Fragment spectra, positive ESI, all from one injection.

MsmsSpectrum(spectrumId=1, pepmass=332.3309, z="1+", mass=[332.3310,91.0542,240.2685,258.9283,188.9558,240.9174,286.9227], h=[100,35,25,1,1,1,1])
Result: The ion is C23H42N+. Class: Benzene and substituted derivatives. Confidence 1.00.

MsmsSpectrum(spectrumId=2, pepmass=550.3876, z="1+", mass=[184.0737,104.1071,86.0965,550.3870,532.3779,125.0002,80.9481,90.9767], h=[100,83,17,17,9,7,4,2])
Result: Fragments: 184.0737 C5H15NO4P+, 104.1071 C5H14NO+. lysophosphatidylcholine; LPC 20:1; C28H56NO7P; [M+H]+.

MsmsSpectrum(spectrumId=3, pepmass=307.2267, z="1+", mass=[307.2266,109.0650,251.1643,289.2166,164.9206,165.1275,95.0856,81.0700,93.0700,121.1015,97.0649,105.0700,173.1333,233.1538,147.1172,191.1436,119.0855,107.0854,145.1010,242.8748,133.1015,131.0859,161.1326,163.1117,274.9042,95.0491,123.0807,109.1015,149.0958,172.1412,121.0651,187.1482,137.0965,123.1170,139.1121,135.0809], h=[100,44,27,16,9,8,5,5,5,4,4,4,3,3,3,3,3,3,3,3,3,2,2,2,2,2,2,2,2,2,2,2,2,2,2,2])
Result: Assigned ions: 251.1643 C15H23O3+, 109.0650 C7H9O+. The ion is C19H31O3+. Confidence 1.00.

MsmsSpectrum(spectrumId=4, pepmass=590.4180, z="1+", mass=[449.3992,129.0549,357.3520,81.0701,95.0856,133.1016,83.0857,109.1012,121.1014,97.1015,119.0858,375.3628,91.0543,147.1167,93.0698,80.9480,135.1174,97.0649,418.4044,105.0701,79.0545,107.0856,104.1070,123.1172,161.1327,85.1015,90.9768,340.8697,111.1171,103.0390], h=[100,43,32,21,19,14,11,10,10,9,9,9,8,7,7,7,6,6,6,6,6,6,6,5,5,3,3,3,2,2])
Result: The ion is C31H61NO7P+. Class: Glycerophospholipids. Confidence 0.99.

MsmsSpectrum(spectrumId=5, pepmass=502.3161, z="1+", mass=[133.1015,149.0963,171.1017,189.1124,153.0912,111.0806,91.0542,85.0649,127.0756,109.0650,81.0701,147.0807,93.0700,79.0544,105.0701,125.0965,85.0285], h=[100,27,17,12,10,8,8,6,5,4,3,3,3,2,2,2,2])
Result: [M+NH4]+ of C29H40O6; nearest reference CCCc1ccc(C2OC(C(O)CO)C3OC(c4ccc(CCC)cc4)OC(CCC)C3O2)cc1, or a close isomer. Compound class: Benzenoids > Benzene and substituted derivatives.

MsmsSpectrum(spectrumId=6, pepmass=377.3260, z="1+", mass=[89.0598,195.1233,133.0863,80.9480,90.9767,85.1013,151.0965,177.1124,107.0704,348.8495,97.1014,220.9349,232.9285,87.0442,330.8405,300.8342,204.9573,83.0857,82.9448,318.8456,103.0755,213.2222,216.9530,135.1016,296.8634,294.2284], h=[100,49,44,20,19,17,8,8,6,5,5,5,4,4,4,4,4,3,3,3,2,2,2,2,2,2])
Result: Main product ions: 195.1233 C8H19O5+, 151.0965 C6H15O4+, 85.1013 C6H13+. Ion C21H45O5+, likely [M+H]+ of C21H44O5; structure open. Class: Organooxygen compounds. Confidence 0.94.
Possible structures for C21H44O5 [M+H]+ (probability): 2-[2-[2-(2-tridecoxyethoxy)ethoxy]ethoxy]ethanol, CCCCCCCCCCCCCOCCOCCOCCOCCO 0.46 | 2-[2-[2-[2-(11-methyldodecoxy)ethoxy]ethoxy]ethoxy]ethanol, CC(C)CCCCCCCCCCOCCOCCOCCOCCO 0.03 | something else 0.51

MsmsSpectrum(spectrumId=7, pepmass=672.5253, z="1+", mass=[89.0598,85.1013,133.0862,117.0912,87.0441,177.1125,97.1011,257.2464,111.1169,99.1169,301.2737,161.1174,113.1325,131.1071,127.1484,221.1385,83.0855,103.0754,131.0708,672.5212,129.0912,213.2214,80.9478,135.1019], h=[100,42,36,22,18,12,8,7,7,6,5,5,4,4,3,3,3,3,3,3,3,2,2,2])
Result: Ion C34H74NO11+, likely [M+NH4]+ of C34H70O11; structure open. Class: Organooxygen compounds. Confidence 0.96.

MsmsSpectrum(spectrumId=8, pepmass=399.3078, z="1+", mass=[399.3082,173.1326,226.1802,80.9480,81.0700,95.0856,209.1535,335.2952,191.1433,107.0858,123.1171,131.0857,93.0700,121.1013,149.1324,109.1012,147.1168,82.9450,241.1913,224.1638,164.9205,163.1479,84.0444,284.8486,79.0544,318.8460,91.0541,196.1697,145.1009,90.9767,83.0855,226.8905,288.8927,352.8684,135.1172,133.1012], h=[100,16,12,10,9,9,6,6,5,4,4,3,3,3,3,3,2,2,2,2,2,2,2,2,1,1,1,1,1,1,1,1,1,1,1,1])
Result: Ion C21H44NaO5+, likely [M+Na]+ of C21H44O5; structure open. Class: Organooxygen compounds. Another ion of the same compound would help confirm this. Confidence 0.90.

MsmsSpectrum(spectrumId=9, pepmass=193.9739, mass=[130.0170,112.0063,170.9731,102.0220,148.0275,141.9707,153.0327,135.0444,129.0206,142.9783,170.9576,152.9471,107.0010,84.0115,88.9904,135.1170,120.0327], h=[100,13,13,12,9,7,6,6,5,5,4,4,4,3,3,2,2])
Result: Unassigned.

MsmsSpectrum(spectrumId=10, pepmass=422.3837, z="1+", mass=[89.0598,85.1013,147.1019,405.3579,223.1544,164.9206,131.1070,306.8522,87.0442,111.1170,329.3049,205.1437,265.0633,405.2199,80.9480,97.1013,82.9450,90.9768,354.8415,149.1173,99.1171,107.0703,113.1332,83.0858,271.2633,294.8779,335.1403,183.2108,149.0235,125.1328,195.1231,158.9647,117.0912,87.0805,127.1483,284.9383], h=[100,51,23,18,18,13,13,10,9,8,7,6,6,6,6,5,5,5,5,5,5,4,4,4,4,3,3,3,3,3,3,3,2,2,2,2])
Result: Ion C23H52NO5+, likely [M+NH4]+ of C23H48O5; structure open. Class: Organooxygen compounds. Confidence 0.96.
Possible structures for C23H48O5 [M+NH4]+ (probability): CCCCCCCCCCCCCOCC(C)OCC(C)OCCOCCO 0.19 | something else 0.81

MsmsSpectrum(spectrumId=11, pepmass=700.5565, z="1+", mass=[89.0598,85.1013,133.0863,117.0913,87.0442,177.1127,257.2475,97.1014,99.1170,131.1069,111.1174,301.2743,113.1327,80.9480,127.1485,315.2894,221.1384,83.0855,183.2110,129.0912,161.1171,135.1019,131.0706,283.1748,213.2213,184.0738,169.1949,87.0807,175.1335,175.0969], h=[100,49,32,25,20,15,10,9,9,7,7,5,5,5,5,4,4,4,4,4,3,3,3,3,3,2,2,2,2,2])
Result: Peaks explained: 177.1127 C8H17O4+, 133.0863 C6H13O3+, 117.0913 C6H13O2+, 89.0598 C4H9O2+, 87.0442 C4H7O2+, 85.1013 C6H13+. Ion C36H78NO11+, likely [M+NH4]+ of C36H74O11; structure open. Class: Organooxygen compounds. Confidence 0.94.
Possible structures for C36H74O11 [M+NH4]+ (probability): CCCCCCCCCCCCCCCCOCCOCCOCCOCCOCCOCCOCCOCCOCCOCCO 0.50 | something else 0.50

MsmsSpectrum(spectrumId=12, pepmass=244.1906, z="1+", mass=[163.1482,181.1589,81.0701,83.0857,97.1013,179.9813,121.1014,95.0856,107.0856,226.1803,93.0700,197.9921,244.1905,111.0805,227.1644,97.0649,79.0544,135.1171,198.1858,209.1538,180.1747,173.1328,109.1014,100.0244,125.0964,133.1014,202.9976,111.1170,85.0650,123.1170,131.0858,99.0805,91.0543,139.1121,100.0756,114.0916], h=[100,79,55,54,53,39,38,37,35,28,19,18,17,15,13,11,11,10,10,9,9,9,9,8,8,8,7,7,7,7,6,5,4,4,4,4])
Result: Fragment formulas: 181.1589 C12H21O+, 163.1482 C12H19+. The ion is C13H26NO3+. Confidence 1.00.

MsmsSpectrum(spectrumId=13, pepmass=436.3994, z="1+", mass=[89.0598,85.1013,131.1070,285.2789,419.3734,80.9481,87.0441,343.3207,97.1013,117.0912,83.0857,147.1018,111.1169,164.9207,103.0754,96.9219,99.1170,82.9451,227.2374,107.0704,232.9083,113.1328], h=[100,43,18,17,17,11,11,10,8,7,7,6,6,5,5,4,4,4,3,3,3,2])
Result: Ion C24H54NO5+, likely [M+NH4]+ of C24H50O5; structure open. Confidence 0.97.
Possible structures for C24H50O5 [M+NH4]+ (probability): CCCCCCCCCCCCCCOCC(C)OCC(C)OCCOCCO 0.32 | something else 0.68

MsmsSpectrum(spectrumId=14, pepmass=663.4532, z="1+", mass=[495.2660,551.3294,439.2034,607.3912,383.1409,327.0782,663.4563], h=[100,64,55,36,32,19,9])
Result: Neutral formula C42H63O4P ([M+H]+); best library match Tris(2,4-di-tert-butylphenyl)phosphate, SMILES CC(C)(C)c1ccc(OP(=O)(Oc2ccc(C(C)(C)C)cc2C(C)(C)C)Oc2ccc(C(C)(C)C)cc2C(C)(C)C)c(C(C)(C)C)c1. (Organic acids and derivatives / Organic phosphoric acids and derivatives).

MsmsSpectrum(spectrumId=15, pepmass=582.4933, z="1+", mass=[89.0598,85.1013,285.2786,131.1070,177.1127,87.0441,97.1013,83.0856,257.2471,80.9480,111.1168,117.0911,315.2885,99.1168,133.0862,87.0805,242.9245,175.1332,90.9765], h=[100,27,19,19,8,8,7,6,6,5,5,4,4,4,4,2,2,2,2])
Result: Main product ions: 285.2786 C18H37O2+, 131.1070 C7H15O2+, 85.1013 C6H13+. Ion C31H68NO8+, likely [M+NH4]+ of C31H64O8; structure open. Class: Organooxygen compounds. Confidence 0.94.

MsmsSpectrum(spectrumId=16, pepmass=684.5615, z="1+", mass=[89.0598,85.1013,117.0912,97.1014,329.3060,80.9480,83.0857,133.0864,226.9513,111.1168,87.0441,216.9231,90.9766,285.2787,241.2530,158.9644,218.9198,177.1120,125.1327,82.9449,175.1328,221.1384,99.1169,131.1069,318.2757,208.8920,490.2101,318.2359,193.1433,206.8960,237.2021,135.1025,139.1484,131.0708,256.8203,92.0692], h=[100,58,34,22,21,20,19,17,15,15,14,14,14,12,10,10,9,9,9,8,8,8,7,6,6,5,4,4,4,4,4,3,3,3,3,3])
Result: Ion C36H78NO10+, likely [M+NH4]+ of C36H74O10; structure open. Class: Organooxygen compounds. Confidence 0.93.

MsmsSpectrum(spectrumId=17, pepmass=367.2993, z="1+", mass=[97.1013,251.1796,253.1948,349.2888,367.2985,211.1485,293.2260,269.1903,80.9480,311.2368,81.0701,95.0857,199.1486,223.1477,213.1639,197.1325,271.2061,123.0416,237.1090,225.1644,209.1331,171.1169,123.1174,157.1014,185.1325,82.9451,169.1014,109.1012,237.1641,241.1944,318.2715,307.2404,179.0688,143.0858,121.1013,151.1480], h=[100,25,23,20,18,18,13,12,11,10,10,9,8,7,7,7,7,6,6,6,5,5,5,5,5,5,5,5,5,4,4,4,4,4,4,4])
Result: Assigned ions: 251.1796 C19H23+, 97.1013 C7H13+. The ion is C26H39O+. Class: Steroids and steroid derivatives. Confidence 0.99.

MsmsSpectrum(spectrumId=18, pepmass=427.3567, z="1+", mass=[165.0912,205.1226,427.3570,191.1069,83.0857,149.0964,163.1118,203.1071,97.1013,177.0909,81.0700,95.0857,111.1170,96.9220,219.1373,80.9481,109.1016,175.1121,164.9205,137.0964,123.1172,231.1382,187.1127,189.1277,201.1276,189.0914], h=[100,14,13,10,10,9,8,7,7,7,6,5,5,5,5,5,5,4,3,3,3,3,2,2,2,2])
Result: The ion is C29H47O2+. Class: Prenol lipids. Confidence 1.00.
Possible structures for C29H46O2 [M+H]+ (probability): CC(C)=CCCC(C)=CCCC(C)CCCC1(C)CCc2c(C)c(O)c(C)c(C)c2O1 0.46 | CC(C)=CCCC(C)=CCCC(C)=CCCC(C)CCc1c(C)c(O)c(C)c(C)c1O 0.06 | something else 0.48

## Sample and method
MS platform: Q Exactive
Preparation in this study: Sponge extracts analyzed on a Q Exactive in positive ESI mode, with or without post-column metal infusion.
Study design: Sponge extracts were analyzed by LC-MS in positive mode to look for halogenated metabolites. Samples were run without metal infusion and with post-column infusion of calcium, vanadium and magnesium or of iron, copper and zinc to detect metal adducts.
Material: sponge extract
Method: positive mode, V/Ca/Mg infusion
Study: 06102022 QE pos-mode
Accession: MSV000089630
